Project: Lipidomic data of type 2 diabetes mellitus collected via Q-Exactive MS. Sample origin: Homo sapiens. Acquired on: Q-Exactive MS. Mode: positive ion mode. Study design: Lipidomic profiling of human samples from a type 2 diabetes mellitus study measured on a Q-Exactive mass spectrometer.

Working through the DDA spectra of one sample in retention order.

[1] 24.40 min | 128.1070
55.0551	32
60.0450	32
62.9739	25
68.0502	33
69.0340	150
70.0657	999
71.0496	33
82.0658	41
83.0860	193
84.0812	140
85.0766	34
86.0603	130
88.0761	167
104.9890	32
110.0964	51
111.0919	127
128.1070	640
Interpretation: The ion is C7H14NO+.
Annotated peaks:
  69.0340: C4H5O+
  70.0657: C4H8N+
  82.0658: C5H8N+
  83.0860: C6H11+
  84.0812: C5H10N+
  86.0603: C4H8NO+
  88.0761: C4H10NO+
  110.0964: C7H12N+
  128.1070: C7H14NO+ precursor

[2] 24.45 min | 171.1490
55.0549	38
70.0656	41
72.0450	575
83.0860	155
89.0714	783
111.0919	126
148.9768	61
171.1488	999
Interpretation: Ion C9H19N2O+, likely [M+H]+ of C9H18N2O; structure open.
Possible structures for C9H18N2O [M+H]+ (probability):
  0.28 3-Cyclohexyl-1,1-dimethylurea, CN(C)C(=O)NC1CCCCC1
  0.72 not listed
Annotated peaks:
  55.0549: C4H7+
  70.0656: C4H8N+
  72.0450: C3H6NO+
  83.0860: C6H11+
  89.0714: C3H9N2O+
  111.0919: C6H11N2+
  171.1488: C9H19N2O+ precursor

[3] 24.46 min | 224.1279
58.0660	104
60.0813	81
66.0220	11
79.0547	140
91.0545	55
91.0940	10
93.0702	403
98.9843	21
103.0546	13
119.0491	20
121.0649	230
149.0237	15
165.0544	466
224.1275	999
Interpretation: The ion is C12H18NO3+.
Possible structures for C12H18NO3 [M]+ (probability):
  0.10 tyrosine betaine, C[N+](C)(C)C(Cc1ccc(O)cc1)C(=O)O
  0.05 C[N+](C)(C)CC(OC(=O)O)c1ccccc1 (in silico)
  0.85 not listed
Annotated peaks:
  58.0660: C3H8N+
  60.0813: C3H10N+
  79.0547: C6H7+
  91.0545: C7H7+
  93.0702: C7H9+
  119.0491: C8H7O+
  121.0649: C8H9O+
  165.0544: C9H9O3+
  224.1275: C12H18NO3+ precursor

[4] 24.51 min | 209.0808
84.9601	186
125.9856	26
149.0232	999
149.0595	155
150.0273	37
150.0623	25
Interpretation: Ion C11H13O4+, likely [M+H]+ of C11H12O4; structure open.
Possible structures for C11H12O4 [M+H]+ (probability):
  0.14 2-propoxycarbonylbenzoic acid, CCCOC(=O)c1ccccc1C(=O)O
  0.86 not listed
Annotated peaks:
  149.0232: C8H5O3+
  149.0595: C9H9O2+

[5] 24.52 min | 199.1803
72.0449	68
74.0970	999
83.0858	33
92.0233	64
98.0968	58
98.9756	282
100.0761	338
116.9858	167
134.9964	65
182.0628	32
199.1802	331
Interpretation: Ion C11H23N2O+, likely [M+H]+ of C11H22N2O; structure open.
Possible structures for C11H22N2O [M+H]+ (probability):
  0.14 3-cyclohexyl-1,1-diethylurea, CCN(CC)C(=O)NC1CCCCC1
  0.86 not listed
Annotated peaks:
  72.0449: C3H6NO+
  74.0970: C4H12N+
  98.0968: C6H12N+
  100.0761: C5H10NO+
  199.1802: C11H23N2O+ precursor

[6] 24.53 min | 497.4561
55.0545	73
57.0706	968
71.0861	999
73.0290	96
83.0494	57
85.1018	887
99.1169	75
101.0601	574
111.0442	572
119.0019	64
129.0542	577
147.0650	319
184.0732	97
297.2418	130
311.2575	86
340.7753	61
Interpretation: The ion is C31H61O4+. Likely class: Fatty Acyls.
Annotated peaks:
  55.0545: C4H7+
  57.0706: C4H9+
  71.0861: C5H11+
  73.0290: C3H5O2+
  83.0494: C5H7O+
  85.1018: C6H13+
  99.1169: C7H15+
  101.0601: C5H9O2+
  111.0442: C6H7O2+
  129.0542: C6H9O3+
  147.0650: C6H11O4+

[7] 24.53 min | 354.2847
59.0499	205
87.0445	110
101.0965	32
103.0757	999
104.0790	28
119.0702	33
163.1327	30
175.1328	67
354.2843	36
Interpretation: Ion C17H40NO6+, likely [M+NH4]+ of C17H36O6; structure open. Likely class: Organooxygen compounds.
Possible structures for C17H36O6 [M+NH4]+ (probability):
  0.25 CCCCOCCOCCOCOCCOCCOCCCC
  0.75 not listed
Annotated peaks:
  59.0499: C3H7O+
  87.0445: C4H7O2+
  103.0757: C5H11O2+
  175.1328: C9H19O3+
  354.2843: C17H40NO6+ precursor

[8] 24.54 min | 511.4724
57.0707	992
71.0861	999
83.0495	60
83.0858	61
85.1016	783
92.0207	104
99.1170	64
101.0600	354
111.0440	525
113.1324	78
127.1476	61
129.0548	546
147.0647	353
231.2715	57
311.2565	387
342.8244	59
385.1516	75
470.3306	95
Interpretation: The ion is C32H63O4+.
Annotated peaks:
  57.0707: C4H9+
  71.0861: C5H11+
  83.0495: C5H7O+
  83.0858: C6H11+
  85.1016: C6H13+
  99.1170: C7H15+
  101.0600: C5H9O2+
  111.0440: C6H7O2+
  113.1324: C8H17+
  127.1476: C9H19+
  129.0548: C6H9O3+
  147.0647: C6H11O4+

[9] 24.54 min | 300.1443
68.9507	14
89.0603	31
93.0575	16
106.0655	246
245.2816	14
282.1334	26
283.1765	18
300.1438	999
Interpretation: Best formula C14H21NO6 as [M+H]+; not identified further.
Annotated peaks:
  89.0603: C4H9O2+
  106.0655: C7H8N+
  282.1334: C14H20NO5+
  300.1438: C14H22NO6+ precursor

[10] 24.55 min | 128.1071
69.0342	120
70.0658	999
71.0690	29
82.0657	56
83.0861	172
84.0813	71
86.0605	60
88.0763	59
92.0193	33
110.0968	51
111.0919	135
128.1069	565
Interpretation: The ion is C7H14NO+.
Annotated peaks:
  69.0342: C4H5O+
  70.0658: C4H8N+
  82.0657: C5H8N+
  83.0861: C6H11+
  84.0813: C5H10N+
  86.0605: C4H8NO+
  88.0763: C4H10NO+
  110.0968: C7H12N+
  128.1069: C7H14NO+ precursor

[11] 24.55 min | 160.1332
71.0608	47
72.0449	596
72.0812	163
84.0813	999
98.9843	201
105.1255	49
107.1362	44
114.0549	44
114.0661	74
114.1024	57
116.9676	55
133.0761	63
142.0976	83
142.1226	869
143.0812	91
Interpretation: The ion is C8H18NO2+.
Annotated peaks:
  72.0449: C3H6NO+
  72.0812: C4H10N+
  84.0813: C5H10N+
  142.1226: C8H16NO+

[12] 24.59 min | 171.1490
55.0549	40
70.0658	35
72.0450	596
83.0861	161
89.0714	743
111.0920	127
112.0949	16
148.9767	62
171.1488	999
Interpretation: Ion C9H19N2O+, likely [M+H]+ of C9H18N2O; structure open.
Possible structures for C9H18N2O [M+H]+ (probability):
  0.28 3-Cyclohexyl-1,1-dimethylurea, CN(C)C(=O)NC1CCCCC1
  0.72 not listed
Annotated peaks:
  55.0549: C4H7+
  70.0658: C4H8N+
  72.0450: C3H6NO+
  83.0861: C6H11+
  89.0714: C3H9N2O+
  111.0920: C6H11N2+
  171.1488: C9H19N2O+ precursor

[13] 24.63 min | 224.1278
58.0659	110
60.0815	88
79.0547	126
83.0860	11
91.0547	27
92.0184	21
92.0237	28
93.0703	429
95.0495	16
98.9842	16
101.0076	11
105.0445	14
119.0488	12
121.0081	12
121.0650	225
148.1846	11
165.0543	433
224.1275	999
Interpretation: The ion is C12H18NO3+.
Possible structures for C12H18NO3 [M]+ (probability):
  0.10 tyrosine betaine, C[N+](C)(C)C(Cc1ccc(O)cc1)C(=O)O
  0.05 C[N+](C)(C)CC(OC(=O)O)c1ccccc1 (in silico)
  0.85 not listed
Annotated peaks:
  58.0659: C3H8N+
  60.0815: C3H10N+
  79.0547: C6H7+
  91.0547: C7H7+
  93.0703: C7H9+
  121.0650: C8H9O+
  165.0543: C9H9O3+
  224.1275: C12H18NO3+ precursor

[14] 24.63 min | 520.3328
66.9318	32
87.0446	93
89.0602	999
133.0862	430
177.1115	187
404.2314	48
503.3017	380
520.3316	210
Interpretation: [M+NH4]+ of undecaethylene glycol (C22H46O12); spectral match. OCCOCCOCCOCCOCCOCCOCCOCCOCCOCCOCCO.
Annotated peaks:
  87.0446: C4H7O2+
  89.0602: C4H9O2+ (piece *CCOCCO)
  133.0862: C6H13O3+ (piece *CCOCCOCCO)
  520.3316: C22H50NO12+ precursor

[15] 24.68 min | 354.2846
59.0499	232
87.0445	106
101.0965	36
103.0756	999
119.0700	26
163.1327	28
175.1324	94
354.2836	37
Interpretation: Ion C17H40NO6+, likely [M+NH4]+ of C17H36O6; structure open.
Possible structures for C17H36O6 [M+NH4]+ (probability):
  0.25 CCCCOCCOCCOCOCCOCCOCCCC
  0.75 not listed
Annotated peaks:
  59.0499: C3H7O+
  87.0445: C4H7O2+
  103.0756: C5H11O2+
  175.1324: C9H19O3+
  354.2836: C17H40NO6+ precursor

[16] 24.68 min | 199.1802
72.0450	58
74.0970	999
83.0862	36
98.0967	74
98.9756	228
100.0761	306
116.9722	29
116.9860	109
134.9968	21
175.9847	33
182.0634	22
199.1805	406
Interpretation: Ion C11H23N2O+, likely [M+H]+ of C11H22N2O; structure open.
Possible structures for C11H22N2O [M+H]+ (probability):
  0.13 3-cyclohexyl-1,1-diethylurea, CCN(CC)C(=O)NC1CCCCC1
  0.87 not listed
Annotated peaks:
  72.0450: C3H6NO+
  74.0970: C4H12N+
  98.0967: C6H12N+
  100.0761: C5H10NO+
  199.1805: C11H23N2O+ precursor

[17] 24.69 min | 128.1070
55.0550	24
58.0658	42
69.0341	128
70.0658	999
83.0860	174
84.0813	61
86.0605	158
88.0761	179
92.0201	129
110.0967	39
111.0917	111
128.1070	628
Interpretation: The ion is C7H14NO+.
Annotated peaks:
  58.0658: C3H8N+
  69.0341: C4H5O+
  70.0658: C4H8N+
  83.0860: C6H11+
  84.0813: C5H10N+
  86.0605: C4H8NO+
  88.0761: C4H10NO+
  128.1070: C7H14NO+ precursor

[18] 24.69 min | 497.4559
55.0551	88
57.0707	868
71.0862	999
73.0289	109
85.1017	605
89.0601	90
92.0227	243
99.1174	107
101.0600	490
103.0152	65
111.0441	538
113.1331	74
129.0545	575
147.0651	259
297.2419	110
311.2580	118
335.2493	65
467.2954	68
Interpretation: The ion is C31H61O4+. Likely class: Fatty Acyls.
Annotated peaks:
  55.0551: C4H7+
  57.0707: C4H9+
  71.0862: C5H11+
  73.0289: C3H5O2+
  85.1017: C6H13+
  99.1174: C7H15+
  101.0600: C5H9O2+
  111.0441: C6H7O2+
  113.1331: C8H17+
  129.0545: C6H9O3+
  147.0651: C6H11O4+
  311.2580: C19H35O3+

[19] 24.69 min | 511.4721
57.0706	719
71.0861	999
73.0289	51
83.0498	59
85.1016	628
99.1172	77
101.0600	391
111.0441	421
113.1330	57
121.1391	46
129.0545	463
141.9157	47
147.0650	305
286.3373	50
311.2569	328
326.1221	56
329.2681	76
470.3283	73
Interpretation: The ion is C32H63O4+. Likely class: Fatty Acyls.
Annotated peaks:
  57.0706: C4H9+
  71.0861: C5H11+
  73.0289: C3H5O2+
  83.0498: C5H7O+
  85.1016: C6H13+
  99.1172: C7H15+
  101.0600: C5H9O2+
  111.0441: C6H7O2+
  113.1330: C8H17+
  129.0545: C6H9O3+
  147.0650: C6H11O4+

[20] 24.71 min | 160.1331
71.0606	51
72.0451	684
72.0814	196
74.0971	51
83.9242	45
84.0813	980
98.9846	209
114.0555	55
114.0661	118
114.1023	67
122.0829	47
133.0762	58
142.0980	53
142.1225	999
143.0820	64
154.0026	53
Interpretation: The ion is C8H18NO2+.
Annotated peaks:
  72.0451: C3H6NO+
  72.0814: C4H10N+
  74.0971: C4H12N+
  84.0813: C5H10N+
  142.1225: C8H16NO+

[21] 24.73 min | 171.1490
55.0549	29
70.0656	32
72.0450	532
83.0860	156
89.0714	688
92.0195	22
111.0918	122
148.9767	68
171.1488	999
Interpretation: Ion C9H19N2O+, likely [M+H]+ of C9H18N2O; structure open.
Possible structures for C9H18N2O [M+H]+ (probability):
  0.28 3-Cyclohexyl-1,1-dimethylurea, CN(C)C(=O)NC1CCCCC1
  0.72 not listed
Annotated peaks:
  55.0549: C4H7+
  70.0656: C4H8N+
  72.0450: C3H6NO+
  83.0860: C6H11+
  89.0714: C3H9N2O+
  111.0918: C6H11N2+
  171.1488: C9H19N2O+ precursor

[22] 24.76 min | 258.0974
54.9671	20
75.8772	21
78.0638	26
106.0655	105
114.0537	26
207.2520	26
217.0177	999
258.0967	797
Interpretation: No confident match or formula.

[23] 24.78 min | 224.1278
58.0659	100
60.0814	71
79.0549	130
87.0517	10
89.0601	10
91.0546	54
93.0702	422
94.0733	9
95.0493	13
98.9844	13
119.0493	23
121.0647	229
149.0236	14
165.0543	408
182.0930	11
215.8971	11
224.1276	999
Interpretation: The ion is C12H18NO3+.
Possible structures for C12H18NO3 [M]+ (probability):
  0.10 tyrosine betaine, C[N+](C)(C)C(Cc1ccc(O)cc1)C(=O)O
  0.05 C[N+](C)(C)CC(OC(=O)O)c1ccccc1 (in silico)
  0.85 not listed
Annotated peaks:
  58.0659: C3H8N+
  60.0814: C3H10N+
  79.0549: C6H7+
  91.0546: C7H7+
  93.0702: C7H9+
  119.0493: C8H7O+
  121.0647: C8H9O+
  165.0543: C9H9O3+
  224.1276: C12H18NO3+ precursor

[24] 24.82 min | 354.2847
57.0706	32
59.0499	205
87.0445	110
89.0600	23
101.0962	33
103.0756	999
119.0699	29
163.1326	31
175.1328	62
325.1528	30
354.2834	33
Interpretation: Ion C17H40NO6+, likely [M+NH4]+ of C17H36O6; structure open. Likely class: Organooxygen compounds.
Possible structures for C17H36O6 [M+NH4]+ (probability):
  0.25 CCCCOCCOCCOCOCCOCCOCCCC
  0.75 not listed
Annotated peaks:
  59.0499: C3H7O+
  87.0445: C4H7O2+
  103.0756: C5H11O2+
  175.1328: C9H19O3+
  354.2834: C17H40NO6+ precursor

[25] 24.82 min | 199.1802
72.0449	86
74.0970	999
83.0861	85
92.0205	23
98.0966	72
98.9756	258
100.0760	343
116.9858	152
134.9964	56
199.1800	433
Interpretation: Ion C11H23N2O+, likely [M+H]+ of C11H22N2O; structure open.
Possible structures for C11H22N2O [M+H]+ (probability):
  0.14 3-cyclohexyl-1,1-diethylurea, CCN(CC)C(=O)NC1CCCCC1
  0.86 not listed
Annotated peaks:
  72.0449: C3H6NO+
  74.0970: C4H12N+
  83.0861: C6H11+
  98.0966: C6H12N+
  100.0760: C5H10NO+
  199.1800: C11H23N2O+ precursor

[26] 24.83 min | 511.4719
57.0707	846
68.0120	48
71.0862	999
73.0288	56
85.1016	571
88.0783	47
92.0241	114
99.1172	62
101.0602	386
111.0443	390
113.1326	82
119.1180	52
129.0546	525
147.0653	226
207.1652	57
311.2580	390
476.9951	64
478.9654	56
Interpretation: The ion is C32H63O4+. Likely class: Fatty Acyls.
Annotated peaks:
  57.0707: C4H9+
  71.0862: C5H11+
  73.0288: C3H5O2+
  85.1016: C6H13+
  99.1172: C7H15+
  101.0602: C5H9O2+
  111.0443: C6H7O2+
  113.1326: C8H17+
  129.0546: C6H9O3+
  147.0653: C6H11O4+
  311.2580: C19H35O3+

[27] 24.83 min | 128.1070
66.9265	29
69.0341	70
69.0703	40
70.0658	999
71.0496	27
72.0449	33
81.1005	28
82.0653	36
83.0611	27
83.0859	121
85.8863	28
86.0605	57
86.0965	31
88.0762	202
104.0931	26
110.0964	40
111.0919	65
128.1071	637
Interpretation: The ion is C7H14NO+.
Annotated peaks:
  69.0341: C4H5O+
  69.0703: C5H9+
  70.0658: C4H8N+
  83.0859: C6H11+
  86.0605: C4H8NO+
  88.0762: C4H10NO+
  110.0964: C7H12N+
  128.1071: C7H14NO+ precursor

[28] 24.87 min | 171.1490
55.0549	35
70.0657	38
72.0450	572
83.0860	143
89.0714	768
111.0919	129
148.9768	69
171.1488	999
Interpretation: Ion C9H19N2O+, likely [M+H]+ of C9H18N2O; structure open.
Possible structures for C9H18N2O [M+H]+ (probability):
  0.28 3-Cyclohexyl-1,1-dimethylurea, CN(C)C(=O)NC1CCCCC1
  0.72 not listed
Annotated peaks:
  55.0549: C4H7+
  70.0657: C4H8N+
  72.0450: C3H6NO+
  83.0860: C6H11+
  89.0714: C3H9N2O+
  111.0919: C6H11N2+
  171.1488: C9H19N2O+ precursor

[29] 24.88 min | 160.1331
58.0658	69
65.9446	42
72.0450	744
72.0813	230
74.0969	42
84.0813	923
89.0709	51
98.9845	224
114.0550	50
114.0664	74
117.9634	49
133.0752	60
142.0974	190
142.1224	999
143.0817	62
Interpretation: The ion is C8H18NO2+.
Annotated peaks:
  58.0658: C3H8N+
  72.0450: C3H6NO+
  72.0813: C4H10N+
  74.0969: C4H12N+
  84.0813: C5H10N+
  142.1224: C8H16NO+
